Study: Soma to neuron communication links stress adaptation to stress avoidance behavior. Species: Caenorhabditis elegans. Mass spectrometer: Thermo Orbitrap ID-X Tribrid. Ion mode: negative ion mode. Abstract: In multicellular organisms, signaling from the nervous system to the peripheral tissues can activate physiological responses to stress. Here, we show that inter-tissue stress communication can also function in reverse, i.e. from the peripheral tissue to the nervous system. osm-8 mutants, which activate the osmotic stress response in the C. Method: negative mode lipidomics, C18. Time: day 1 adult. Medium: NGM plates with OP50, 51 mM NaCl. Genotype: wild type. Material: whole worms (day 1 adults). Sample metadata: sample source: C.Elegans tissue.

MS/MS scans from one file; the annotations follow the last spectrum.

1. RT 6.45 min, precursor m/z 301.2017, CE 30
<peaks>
59.0139 / 100 (C2H3O2-)
301.2036 / 28 (C16H29O5- (precursor))
87.0086 / 25 (C3H3O3-)
113.0609 / 21 (C6H9O2-)
97.0659 / 18 (C6H9O-)
107.9354 / 16
231.7737 / 15
288.9555 / 15
239.9437 / 14
</peaks>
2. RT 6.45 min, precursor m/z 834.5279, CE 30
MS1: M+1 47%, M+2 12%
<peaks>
275.2015 / 100 (C18H27O2-)
277.2171 / 95 (C18H29O2-)
251.2015 / 81 (C16H27O2-)
301.2173 / 68 (C20H29O2-)
760.4921 / 37 (C43H71NO8P- (loss of C3H6O2))
257.2275 / 11 (C19H29-)
168.0430 / 11 (C4H11NO4P-)
224.0690 / 8 (C7H15NO5P-)
476.2778 / 7 (C23H43NO7P-)
761.4909 / 7
502.2967 / 6
231.2112 / 6 (C17H27-)
276.2061 / 5
302.2223 / 5
252.2057 / 4
278.2206 / 4
279.2344 / 4
265.2166 / 3
500.2776 / 3
</peaks>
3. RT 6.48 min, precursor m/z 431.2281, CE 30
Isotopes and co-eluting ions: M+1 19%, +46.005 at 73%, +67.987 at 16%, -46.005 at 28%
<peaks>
59.0139 / 100 (C2H3O2-)
87.0090 / 49 (C3H3O3-)
143.0714 / 27 (C7H11O3-)
97.0659 / 24 (C6H9O-)
293.8959 / 20
157.7999 / 18
87.0448 / 18 (C4H7O2-)
</peaks>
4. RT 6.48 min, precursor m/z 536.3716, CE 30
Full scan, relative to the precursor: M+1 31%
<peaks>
339.3264 / 100 (C22H43O2-)
536.3748 / 20 (C27H55NO7P- (precursor))
196.0377 / 11 (C5H11NO5P-)
340.3300 / 9
140.0119 / 3
</peaks>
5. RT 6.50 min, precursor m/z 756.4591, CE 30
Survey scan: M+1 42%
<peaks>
301.2173 / 100 (C20H29O2-)
275.2015 / 50 (C18H27O2-)
303.2329 / 28 (C20H31O2-)
304.2363 / 23
257.2273 / 23 (C19H29-)
302.2207 / 19
140.0117 / 10 (C2H7NO4P-)
472.2478 / 9 (C23H39NO7P-)
756.4668 / 8 (C43H67NO8P- (precursor))
196.0377 / 7 (C5H11NO5P-)
203.1807 / 5 (C15H23-)
110.9850 / 4 (CH4O4P-)
281.2485 / 4
258.2305 / 4
276.2051 / 3
295.2267 / 3
</peaks>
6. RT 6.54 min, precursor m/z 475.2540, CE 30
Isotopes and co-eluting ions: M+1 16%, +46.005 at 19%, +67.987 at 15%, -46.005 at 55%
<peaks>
59.0139 / 100 (C2H3O2-)
97.0664 / 25 (C6H9O-)
57.0347 / 24 (C3H5O-)
113.0605 / 23 (C6H9O2-)
89.0242 / 19 (C3H5O3-)
</peaks>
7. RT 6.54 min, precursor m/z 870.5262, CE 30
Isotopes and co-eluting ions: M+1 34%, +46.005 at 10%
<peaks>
301.2172 / 100 (C20H29O2-)
257.2277 / 15 (C19H29-)
810.5065 / 12 (C47H73NO8P- (loss of C2H4O2))
526.2938 / 8 (C27H45NO7P-)
295.2639 / 4 (C19H35O2-)
168.0424 / 4
106.9067 / 4
</peaks>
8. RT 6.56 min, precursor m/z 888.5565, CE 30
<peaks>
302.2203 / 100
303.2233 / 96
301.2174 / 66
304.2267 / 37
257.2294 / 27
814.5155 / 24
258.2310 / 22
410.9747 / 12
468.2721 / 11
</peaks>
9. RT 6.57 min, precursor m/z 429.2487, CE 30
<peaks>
59.0137 / 100 (C2H3O2-)
87.0086 / 22 (C3H3O3-)
137.0604 / 17 (C8H9O2-)
242.3071 / 16
89.0343 / 15
</peaks>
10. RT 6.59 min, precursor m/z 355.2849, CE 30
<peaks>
355.2864 / 100 (C21H39O4- (precursor))
59.0139 / 77 (C2H3O2-)
87.0086 / 42 (C3H3O3-)
111.9904 / 35
297.2450 / 33
</peaks>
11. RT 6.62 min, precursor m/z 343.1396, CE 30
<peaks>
59.0139 / 100 (C2H3O2-)
87.0091 / 28 (C3H3O3-)
57.0345 / 27 (C3H5O-)
99.0449 / 25 (C5H7O2-)
113.0626 / 23
130.9305 / 22
</peaks>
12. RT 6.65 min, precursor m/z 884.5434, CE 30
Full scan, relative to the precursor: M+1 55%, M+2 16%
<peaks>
301.2172 / 100 (C20H29O2-)
257.2273 / 19 (C19H29-)
810.5078 / 14 (C47H73NO8P- (loss of C3H6O2))
526.2938 / 8 (C27H45NO7P-)
302.2206 / 7
168.0430 / 5 (C4H11NO4P-)
224.0691 / 4
203.1805 / 3
</peaks>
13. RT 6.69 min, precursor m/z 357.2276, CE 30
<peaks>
59.0140 / 100 (C2H3O2-)
87.0091 / 92 (C3H3O3-)
159.9425 / 34
</peaks>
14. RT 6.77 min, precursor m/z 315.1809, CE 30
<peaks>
59.0138 / 100 (C2H3O2-)
87.0090 / 41 (C3H3O3-)
315.1821 / 27 (C16H27O6- (precursor))
89.1115 / 17
</peaks>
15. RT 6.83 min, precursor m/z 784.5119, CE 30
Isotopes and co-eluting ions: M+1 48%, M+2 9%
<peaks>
275.2011 / 100 (C18H27O2-)
227.2022 / 44 (C14H27O2-)
710.4775 / 22 (C39H69NO8P- (loss of C3H6O2))
303.2322 / 6 (C20H31O2-)
452.2807 / 5
231.2132 / 5
719.8466 / 4
150.1189 / 4
322.0202 / 4
162.8038 / 3
82.9806 / 3
</peaks>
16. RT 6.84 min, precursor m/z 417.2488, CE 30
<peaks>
59.0138 / 100 (C2H3O2-)
87.0088 / 10 (C3H3O3-)
125.0905 / 10
57.0343 / 9 (C3H5O-)
</peaks>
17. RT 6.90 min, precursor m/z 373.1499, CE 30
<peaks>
59.0136 / 100 (C2H3O2-)
95.0500 / 20 (C6H7O-)
57.0348 / 19 (C3H5O-)
87.0086 / 19 (C3H3O3-)
223.9162 / 18
135.1386 / 15
116.9955 / 14
</peaks>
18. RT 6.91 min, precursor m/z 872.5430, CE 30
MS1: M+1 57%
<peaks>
289.2173 / 100 (C19H29O2-)
301.2172 / 74 (C20H29O2-)
798.5085 / 22 (C46H73NO8P- (loss of C3H6O2))
303.2329 / 16 (C20H31O2-)
257.2272 / 15 (C19H29-)
287.2018 / 10 (C19H27O2-)
168.0434 / 7 (C4H11NO4P-)
290.2200 / 7
245.2271 / 7 (C18H29-)
224.0693 / 7 (C7H15NO5P-)
514.2926 / 6 (C26H45NO7P-)
526.2946 / 5 (C27H45NO7P-)
302.2221 / 4
799.5153 / 4
</peaks>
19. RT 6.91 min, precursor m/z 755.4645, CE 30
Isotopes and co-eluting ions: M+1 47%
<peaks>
303.2328 / 100 (C20H31O2-)
301.2170 / 86 (C20H29O2-)
257.2265 / 20 (C19H29-)
110.9854 / 13 (CH4O4P-)
167.0114 / 13 (C4H8O5P-)
259.2448 / 9
471.2504 / 7 (C24H40O7P-)
469.2373 / 7
303.2747 / 6
304.2356 / 6
281.2491 / 4 (C18H33O2-)
508.8970 / 4
287.6999 / 4
114.9884 / 3
302.2212 / 3
</peaks>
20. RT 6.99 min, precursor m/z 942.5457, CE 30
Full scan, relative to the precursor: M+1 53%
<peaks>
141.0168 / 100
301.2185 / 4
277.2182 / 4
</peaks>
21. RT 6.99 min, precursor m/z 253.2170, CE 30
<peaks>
253.2164 / 100 (C16H29O2- (precursor))
209.1543 / 77 (C13H21O2- (loss of C3H8))
57.9646 / 10
64.0244 / 9
116.1326 / 8
</peaks>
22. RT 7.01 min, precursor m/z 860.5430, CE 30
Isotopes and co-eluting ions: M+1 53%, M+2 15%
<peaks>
277.2171 / 100 (C18H29O2-)
301.2171 / 78 (C20H29O2-)
786.5076 / 22 (C45H73NO8P- (loss of C3H6O2))
257.2272 / 14 (C19H29-)
502.2939 / 7 (C25H45NO7P-)
168.0429 / 7 (C4H11NO4P-)
278.2205 / 5
224.0691 / 5 (C7H15NO5P-)
302.2207 / 4
526.2939 / 4
787.5115 / 3
</peaks>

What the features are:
1 (301.2017): Ion formula C16H29O5-; adduct and structure open. Confidence 0.97.
2 (834.5279): Fragments are those of a phosphatidylcholine. Mass fits PC 36:7, C44H74NO8P, as [M+CH3COO]-. Only the total of carbons and double bonds is known.
3 (431.2281): Ion formula probably C21H35O9-. Confidence 0.85.
4 (536.3716): lysophosphatidylethanolamine; LPE 22:0; C27H56NO7P; [M-H]-.
5 (756.4591): Lipid: PE 18:4_20:5 (C43H68NO8P, [M-H]-).
6 (475.2540): Ion formula C23H39O10-; adduct and structure open. Confidence 0.96.
7 (870.5262): Head-group and chain ions give phosphatidylcholine: PC 20:5_20:5, C48H76NO8P, [M+HCOO]-. Chain lengths come from the fragments; sn-positions and double-bond positions are open.
8 (888.5565): Not annotated.
9 (429.2487): Ion formula C22H37O8-; adduct and structure open.
10 (355.2849): Ion formula C21H39O4-; adduct and structure open. Confidence 0.99.
11 (343.1396): Ion formula C16H23O8-; adduct and structure open.
12 (884.5434): Fragments are those of a phosphatidylcholine. Mass fits PC 20:5_20:5, C48H76NO8P, as [M+CH3COO]-. Double-bond positions are not determined.
13 (357.2276): Ion formula C19H33O6-; adduct and structure open. Confidence 0.92.
14 (315.1809): Ion formula C16H27O6-; adduct and structure open. Confidence 0.92.
15 (784.5119): [M+CH3COO]- of PC 14:0_18:4, C40H72NO8P (rule-based lipid annotation).
16 (417.2488): Ion formula C21H37O8-; adduct and structure open.
17 (373.1499): Ion formula C17H25O9-; adduct and structure open. Confidence 0.96.
18 (872.5430): Head-group and chain ions give phosphatidylcholine: PC 19:4_20:5, C47H76NO8P, [M+CH3COO]-. Chain lengths come from the fragments; sn-positions and double-bond positions are open.
19 (755.4645): Likely formula C44H69O8P ([M-H]-, ion C44H68O8P-).
Chance of each structure for C44H69O8P [M-H]-: CCC=CCC=CCC=CCC=CCC=CCCCC(=O)OC(COC(=O)CCCC=CCC=CCC=CCC=CCCCCC)COP(=O)(O)OC (in silico) 0.15 | other 0.85
20 (942.5457): No confident match or formula.
21 (253.2170): Ion formula C16H29O2-; adduct and structure open. Confidence 1.00.
22 (860.5430): [M+CH3COO]- of PC 18:3_20:5, C46H76NO8P (rule-based lipid annotation).
